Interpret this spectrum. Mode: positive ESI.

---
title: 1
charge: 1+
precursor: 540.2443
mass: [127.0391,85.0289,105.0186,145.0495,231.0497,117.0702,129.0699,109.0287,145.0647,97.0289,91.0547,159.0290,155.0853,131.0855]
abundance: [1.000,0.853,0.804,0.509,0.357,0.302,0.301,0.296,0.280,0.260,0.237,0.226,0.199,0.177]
Likely formula C26H34O11 ([M+NH4]+, ion C26H38NO11+). Estimated probability 0.98. It comes off at 6.3 min.
Peaks:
85.0289 = C4H5O2+
91.0547 = C7H7+
97.0289 = C5H5O2+
105.0186 = C3H5O4+
109.0287 = C6H5O2+
117.0702 = C9H9+
127.0391 = C6H7O3+
129.0699 = C10H9+
131.0855 = C10H11+
145.0495 = C6H9O4+
145.0647 = C10H9O+
155.0853 = C12H11+
159.0290 = C6H7O5+
231.0497 = C9H11O7+

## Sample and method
Species: Symphyotrichum dumosum
Acquired on: Orbitrap Fusion
Run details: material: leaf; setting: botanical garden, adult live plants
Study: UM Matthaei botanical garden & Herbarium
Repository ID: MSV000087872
